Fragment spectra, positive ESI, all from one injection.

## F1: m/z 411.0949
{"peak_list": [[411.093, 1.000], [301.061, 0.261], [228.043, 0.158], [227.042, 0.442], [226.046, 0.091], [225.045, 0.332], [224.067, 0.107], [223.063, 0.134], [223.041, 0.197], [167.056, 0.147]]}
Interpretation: No confident match or formula. Retention time: 7.0 min.

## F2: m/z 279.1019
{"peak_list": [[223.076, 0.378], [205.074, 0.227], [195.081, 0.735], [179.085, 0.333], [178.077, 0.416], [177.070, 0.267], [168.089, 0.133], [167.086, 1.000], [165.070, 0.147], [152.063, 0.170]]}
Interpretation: Composition C18H15O3+; not identified further. Confidence 1.00. Retention time: 6.5 min.
Annotated peaks: m/z 223.076 C15H11O2+ (loss of C3H4O) | m/z 195.081 C14H11O+ (loss of C4H4O2) | m/z 177.070 C14H9+ | m/z 167.086 C13H11+ | m/z 165.070 C13H9+ | m/z 152.063 C12H8+•
Possible structures for C18H14O3 [M+H]+ (probability): 2-ethoxy-3-phenylnaphthalene-1,4-dione, CCOC1=C(c2ccccc2)C(=O)c2ccccc2C1=O: 0.29 | other: 0.71

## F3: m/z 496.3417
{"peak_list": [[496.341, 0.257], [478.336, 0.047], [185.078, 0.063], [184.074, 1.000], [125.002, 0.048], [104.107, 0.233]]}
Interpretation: [M+H]+ of LPC 16:0, C24H50NO7P (rule-based lipid annotation). Branching and the place of the chain on the backbone are not determined. Retention time: 6.5 min.
Annotated peaks: m/z 496.341 precursor | m/z 184.074 C5H15NO4P+ | m/z 104.107 C5H14NO+

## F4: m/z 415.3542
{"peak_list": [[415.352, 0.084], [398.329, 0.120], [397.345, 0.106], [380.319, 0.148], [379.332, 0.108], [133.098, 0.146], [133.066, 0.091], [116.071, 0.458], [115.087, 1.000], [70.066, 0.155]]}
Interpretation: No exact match. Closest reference: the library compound, CCCCCCCCCCCCCCCCCC(=O)NC(CCCN)C(=O)O ([M+H]+ 399.3581), shifted by +15.9949 (+O). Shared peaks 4, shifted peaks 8. So [M+H]+ of C23H46N2O4. The scaffold is a hypothesis. Retention time: 6.4 min.
Annotated peaks: m/z 415.352 precursor | m/z 398.329 C23H44NO4+ (loss of NH3) | m/z 397.345 C23H45N2O3+ (loss of H2O) | m/z 379.332 C23H43N2O2+ (loss of 2 H2O) | m/z 133.098 C5H13N2O2+ | m/z 133.066 C9H9O+ | m/z 116.071 C5H10NO2+ | m/z 115.087 C5H11N2O+

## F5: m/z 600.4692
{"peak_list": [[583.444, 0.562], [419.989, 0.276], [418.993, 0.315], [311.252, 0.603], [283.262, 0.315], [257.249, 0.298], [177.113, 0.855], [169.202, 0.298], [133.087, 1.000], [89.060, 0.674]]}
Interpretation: Composition C30H66NO10+; not identified further. Confidence 1.00. Retention time: 7.3 min.
Annotated peaks: m/z 583.444 C30H63O10+ (loss of NH3) | m/z 257.249 C16H33O2+ | m/z 177.113 C8H17O4+ | m/z 133.087 C6H13O3+ | m/z 89.060 C4H9O2+

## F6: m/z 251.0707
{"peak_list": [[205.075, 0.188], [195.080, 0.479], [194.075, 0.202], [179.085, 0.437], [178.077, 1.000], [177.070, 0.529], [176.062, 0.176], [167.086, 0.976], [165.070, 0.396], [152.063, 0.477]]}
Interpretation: Ion C16H11O3+, likely [M+H]+ of C16H10O3; structure open. Confidence 0.94. Retention time: 6.5 min.
Annotated peaks: m/z 178.077 C14H10+• | m/z 177.070 C14H9+ (loss of C2H2O3) | m/z 176.062 C14H8+• | m/z 167.086 C13H11+ (loss of C3O3) | m/z 165.070 C13H9+ (loss of C3H2O3) | m/z 152.063 C12H8+•
Possible structures for C16H10O3 [M+H]+ (probability): 2-oxo-3-phenylchromene-6-carbaldehyde, O=Cc1ccc2oc(=O)c(-c3ccccc3)cc2c1: 0.12 | 2-oxo-3-phenylchromene-7-carbaldehyde, O=Cc1ccc2cc(-c3ccccc3)c(=O)oc2c1: 0.07 | 4-(2-oxochromen-3-yl)benzaldehyde, O=Cc1ccc(-c2cc3ccccc3oc2=O)cc1: 0.06 | 2-oxo-3-phenylchromene-4-carbaldehyde, O=Cc1c(-c2ccccc2)c(=O)oc2ccccc12: 0.05 | 2,3-Diphenylmaleic anhydride, O=C1OC(=O)C(c2ccccc2)=C1c1ccccc1: 0.04 | other: 0.66

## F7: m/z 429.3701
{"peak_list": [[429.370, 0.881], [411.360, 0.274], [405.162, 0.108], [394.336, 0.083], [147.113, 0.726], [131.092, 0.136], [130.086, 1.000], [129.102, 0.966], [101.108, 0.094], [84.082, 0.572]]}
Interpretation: Ion C24H49N2O4+, likely [M+H]+ of C24H48N2O4; structure open. Class: Carboxylic acids and derivatives. Confidence 0.97. Retention time: 6.5 min.
Annotated peaks: m/z 429.370 precursor | m/z 411.360 C24H47N2O3+ (loss of H2O) | m/z 147.113 C6H15N2O2+ | m/z 130.086 C6H12NO2+ | m/z 129.102 C6H13N2O+ | m/z 101.108 C5H13N2+
Possible structures for C24H48N2O4 [M+H]+ (probability): 6-amino-2-(12-hydroxyoctadecanoylamino)hexanoic acid, CCCCCCC(O)CCCCCCCCCCC(=O)NC(CCCCN)C(=O)O: 0.18 | CCCCCCCCCCCCCCCC(O)CC(=O)NC(CCCCN)C(=O)O (in silico): 0.16 | other: 0.66

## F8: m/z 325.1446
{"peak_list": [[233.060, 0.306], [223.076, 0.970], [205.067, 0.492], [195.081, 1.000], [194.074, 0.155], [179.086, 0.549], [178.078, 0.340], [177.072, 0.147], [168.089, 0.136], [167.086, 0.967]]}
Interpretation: Ion C20H21O4+, likely [M+H]+ of C20H20O4; structure open. Confidence 0.95. Retention time: 6.6 min.
Annotated peaks: m/z 223.076 C15H11O2+ | m/z 195.081 C14H11O+ | m/z 194.074 C14H10O+• | m/z 179.086 C14H11+ | m/z 178.078 C14H10+• | m/z 177.072 C14H9+ | m/z 167.086 C13H11+
Possible structures for C20H20O4 [M+H]+ (probability): diethyl (E)-2,3-diphenylbut-2-enedioate, CCOC(=O)C(=C(C(=O)OCC)c1ccccc1)c1ccccc1: 0.34 | other: 0.66

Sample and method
Source: Leptospira
Acquired on: maXis
Medium: medium with vitamin B12
Method: C18 LC-MS/MS positive mode, maXis
Strain: Manilae
Title: Leptospira-media-test
